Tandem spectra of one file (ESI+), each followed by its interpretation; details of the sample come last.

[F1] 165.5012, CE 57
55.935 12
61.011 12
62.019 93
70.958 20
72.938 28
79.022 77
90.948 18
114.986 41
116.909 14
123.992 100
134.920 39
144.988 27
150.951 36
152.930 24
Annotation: Not annotated. RT = 0.6 min

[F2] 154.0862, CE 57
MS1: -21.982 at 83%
56.050 5 C3H6N+ loss of C5H6O2
80.050 4
84.081 100 C5H10N+ loss of C3H2O2
108.081 13 C7H10N+ loss of CH2O2
126.092 45 C7H12NO+ loss of CO
136.076 46 C8H10NO+ loss of H2O
154.086 47 precursor
Annotation: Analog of 1-acetylpiperidine-2-carboxylic acid (CC(=O)N1CCCCC1C(=O)O); mass difference -18.0106, -H2O. Ion formula C8H12NO2+. The link is tentative. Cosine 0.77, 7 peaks. RT = 0.6 min

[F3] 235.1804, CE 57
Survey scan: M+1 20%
58.066 8 C3H8N+ loss of C11H15NO
86.097 100 C5H12N+ loss of C9H11NO
235.181 38 precursor
Annotation: C14H23N2O+; most likely C14H22N2O as [M+H]+. No structure assigned. RT = 0.7 min

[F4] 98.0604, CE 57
53.039 2 C4H5+ loss of CH3NO
55.019 1 C3H3O+ loss of C2H5N
55.055 2 C4H7+ loss of HNCO
55.935 1
56.050 1 C3H6N+ loss of C2H2O
56.943 4
70.066 5 C4H8N+ loss of CO
72.938 4
80.050 2 C5H6N+ loss of H2O
81.034 1 C5H5O+ loss of NH3
83.037 1
90.948 2
98.060 100 precursor
Annotation: The ion is C5H8NO+. RT = 0.8 min

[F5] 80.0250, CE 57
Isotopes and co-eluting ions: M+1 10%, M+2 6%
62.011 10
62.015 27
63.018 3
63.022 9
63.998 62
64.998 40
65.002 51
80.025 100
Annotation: No confident match or formula. RT = 0.8 min

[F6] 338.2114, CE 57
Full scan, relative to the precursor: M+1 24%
68.050 5 C4H6N+
70.066 6 C4H8N+
79.055 9 C6H7+ (*c1ccccc1)
81.058 7
91.055 5 C7H7+ benzyl/tropylium
94.066 7 C6H8N+
95.049 9 C6H7O+
96.081 100 C6H10N+
98.097 32 C6H12N+
105.034 17 C7H5O+ benzoyl
200.144 7 C14H18N+ loss of C8H10O2
216.138 13 C14H18NO+ loss of C8H10O
218.154 21 C14H20NO+ loss of C8H8O
338.212 86 precursor
Annotation: [M+H]+ of lobeline (C22H27NO2); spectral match. c1cccc(C(O)CC2CCCC(CC(=O)c3ccccc3)N2C)c1 Stereochemistry is not determined. Compound class: Organic oxygen compounds / Organooxygen compounds. RT = 0.8 min

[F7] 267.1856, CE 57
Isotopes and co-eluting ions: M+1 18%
72.081 100 C4H10N+ (*CCCNC)
193.089 8
208.112 8 C15H14N+ (*CN1c2ccccc2CCc2ccccc21)
267.186 32 precursor
Annotation: Level 2: desipramine | C18H22N2 | [M+H]+ | CNCCCN1c2ccccc2CCc2ccccc21. Class: Benzazepines. RT = 0.8 min

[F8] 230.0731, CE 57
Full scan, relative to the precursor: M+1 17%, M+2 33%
91.055 2 C7H7+ loss of C7H6ClN
117.058 2
118.065 6 C8H8N+ loss of C6H5Cl
125.015 3 C7H6Cl+ loss of C7H7N
166.065 2 C12H8N+ loss of C2H5Cl
167.073 34 C12H9N+•
180.081 2 C13H10N+ loss of CH3Cl
194.097 2 C14H12N+ loss of HCl
201.034 3
202.042 3 C12H9ClN+ loss of C2H4
230.073 100 precursor
Annotation: The ion is C14H13ClN+. RT = 0.8 min

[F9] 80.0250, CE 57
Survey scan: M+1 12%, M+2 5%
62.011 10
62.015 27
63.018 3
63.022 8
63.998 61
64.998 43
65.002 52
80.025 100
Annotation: Unassigned. RT = 0.8 min

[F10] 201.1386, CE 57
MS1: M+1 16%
71.061 10 C3H7N2+ loss of C10H10
91.055 19 C7H7+ loss of C6H10N2
115.054 1 C9H7+ loss of C4H10N2
116.062 3 C9H8+•
129.070 3 C10H9+ loss of C3H8N2
131.086 18 C10H11+ loss of C3H6N2
131.974 1
201.139 100 precursor
Annotation: The ion is C13H17N2+. Possibly formed in the source. RT = 0.9 min

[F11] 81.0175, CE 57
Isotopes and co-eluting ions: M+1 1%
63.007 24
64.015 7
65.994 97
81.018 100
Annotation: No confident match or formula. RT = 0.9 min

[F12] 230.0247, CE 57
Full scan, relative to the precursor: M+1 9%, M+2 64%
59.061 1 C2H7N2+ loss of C7H3Cl2N
69.045 1 C3H5N2+ loss of C6H5Cl2N
100.076 1
123.995 1 C6H3ClN+ loss of C3H7ClN2
132.961 1 C5H3Cl2+ loss of C4H7N3
159.972 1 C6H4Cl2N+ loss of C3H6N2
171.971 1 C7H4Cl2N+ loss of C2H6N2
172.967 1 C6H3Cl2N2+ loss of C3H7N
186.983 1 C7H5Cl2N2+ loss of C2H5N
194.050 1
212.999 2 C9H7Cl2N2+ loss of NH3
230.025 100 precursor
Annotation: Level 3: C9H9Cl2N3 | [M+H]+ | clonidine or isomer | Clc1cccc(Cl)c1NC1=NCCN1. Belongs to Benzene and substituted derivatives. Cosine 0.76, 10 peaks. RT = 1.0 min

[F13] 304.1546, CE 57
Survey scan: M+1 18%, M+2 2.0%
53.039 6 C4H5+
70.066 9 C4H8N+
79.055 13 C6H7+
82.066 7 C5H8N+
94.066 8 C6H8N+
95.049 15 C6H7O+
97.053 10
98.060 11 C5H8NO+
103.055 58 C8H7+
110.097 13 C7H12N+ loss of C10H10O4
121.065 26 C8H9O+ loss of C9H13NO3
138.091 100 C8H12NO+ loss of C9H10O3
156.102 44 C8H14NO2+ loss of C9H8O2
304.154 92 precursor
Annotation: C17H22NO4+; most likely C17H21NO4 as [M+H]+. No structure assigned. RT = 1.4 min.
Possible structures for C17H21NO4 [M+H]+ (probability): CN1C2CC(OC(=O)C(O)Cc3ccccc3)CC1C1OC12 (5%); CN1CCC(OC(=O)C(CO)c2ccccc2)CC1C1=CO1 (4%); CN1C2CC3CC1C(O3)C2OC(=O)C(CO)c1ccccc1 (in silico) (4%); other (87%)

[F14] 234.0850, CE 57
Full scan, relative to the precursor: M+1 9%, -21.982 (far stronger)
54.073 1
72.031 1
80.962 1
86.097 2 C5H12N+ loss of C4HN2NaO3
104.922 1
114.067 8 C4H8N3O+ loss of C5H5NaO2
181.198 1
189.102 4
216.113 1
217.106 2
234.084 100 precursor
Annotation: C9H13N3NaO3+; most likely C9H13N3O3 as [M+Na]+. No structure assigned. Likely class: Carboxylic acids and derivatives. This ion alone may not settle the call. RT = 1.4 min

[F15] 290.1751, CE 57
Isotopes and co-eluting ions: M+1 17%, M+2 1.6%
67.055 11 C5H7+
68.050 3 C4H6N+
82.065 3 C5H8N+
91.055 15 C7H7+ loss of C10H17NO3
93.070 33 C7H9+ loss of C10H15NO3
95.050 9 C6H7O+ loss of C11H17NO2
103.055 6 C8H7+ loss of C9H17NO3
105.045 4
124.112 61 C8H14N+ loss of C9H10O3
290.175 100 precursor
Annotation: The ion is C17H24NO3+. Likely class: Tropane alkaloids. RT = 1.4 min

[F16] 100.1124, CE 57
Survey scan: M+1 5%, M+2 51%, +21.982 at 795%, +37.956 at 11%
55.055 22 C4H7+ loss of C2H7N
56.050 1 C3H6N+ loss of C3H8
58.029 5
58.066 3 C3H8N+ loss of C3H6
69.034 2
82.065 3
83.086 7 C6H11+ loss of NH3
100.112 100 precursor
Annotation: The ion is C6H14N+. Possibly formed in the source. RT = 1.7 min

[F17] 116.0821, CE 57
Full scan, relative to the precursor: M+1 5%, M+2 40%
56.050 5 C3H6N+ loss of CH4N2O
57.034 8 C3H5O+ loss of CH5N3
60.056 15
70.066 12
72.056 17
74.061 9 C3H8NO+ loss of CH2N2
98.072 100 C4H8N3+ loss of H2O
116.082 98 precursor
Annotation: Level 3: related to the [M+H]+ ion of 3-Guanidinopropionic acid, N=C(N)NCCC(=O)O, with -O (-15.9949 Da). Likely C4H9N3O, observed as [M+H]+. Treat the relationship as a lead only. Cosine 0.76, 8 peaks. RT = 2.1 min

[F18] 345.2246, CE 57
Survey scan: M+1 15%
60.056 8
70.066 96 C4H8N+
72.081 13 C4H10N+
75.056 4
84.081 14 C5H10N+
86.097 22 C5H12N+
112.087 10 C5H10N3+
115.087 5 C5H11N2O+
116.071 5 C5H10NO2+
129.102 9 C6H13N2O+
143.118 10 C7H15N2O+
175.119 7 C6H15N4O2+ loss of C8H14N2O2
232.140 4 C8H18N5O3+ loss of C6H11NO
345.223 100 precursor
Annotation: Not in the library, but it fragments like 2-(2-amino-5-carbamimidamidopentanamido)-3-methylpentanoic acid (CCC(C)C(NC(=O)C(N)CCCN=C(N)N)C(=O)O) offset by +57.0215 = +C2H3NO. Ion C14H29N6O4+, neutral C14H28N6O4. The link is tentative. RT = 2.8 min

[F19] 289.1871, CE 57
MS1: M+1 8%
56.050 8 C3H6N+
70.066 6 C4H8N+
84.081 100 C5H10N+
115.087 11 C5H11N2O+ loss of C7H14N2O3
129.102 49 C6H13N2O+ loss of C6H12N2O3
130.086 21 C6H12NO2+ loss of C6H13N3O2
143.082 4 C6H11N2O2+ loss of C6H14N2O2
147.113 31 C6H15N2O2+ loss of C6H10N2O2
200.139 7 C9H18N3O2+ loss of C3H7NO2
218.150 10 C9H20N3O3+ loss of C3H5NO
289.187 81 precursor
Annotation: C12H25N4O4+; most likely C12H24N4O4 as [M+H]+. No structure assigned. RT = 3.0 min.
Possible structures for C12H24N4O4 [M+H]+ (probability): alanylalanyllysine, CC(N)C(=O)NC(C)C(=O)NC(CCCCN)C(=O)O (42%); other (58%)

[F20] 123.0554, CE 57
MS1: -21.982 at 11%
53.039 4 C4H5+ loss of C2H2N2O
80.050 34 C5H6N+ loss of HNCO
96.045 17 C5H6NO+ loss of HCN
113.876 4
123.056 100 precursor
Annotation: C6H7N2O+; most likely C6H6N2O as [M+H]+. No structure assigned. RT = 3.3 min.
Possible structures for C6H6N2O [M+H]+ (probability): Nicotinamide, NC(=O)c1cccnc1 (44%); Isonicotinamide, NC(=O)c1ccncc1 (17%); other (39%)

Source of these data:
Instrument: Thermo Q Exactive HF hybrid Orbitrap
Run details: run type: pooled QC; factor: Pool; sample source: bacterial growth media; chromatography: HILIC; ACQUITY UPLC BEH Amide (150 x 2.1mm,1.7um); material: Media
Data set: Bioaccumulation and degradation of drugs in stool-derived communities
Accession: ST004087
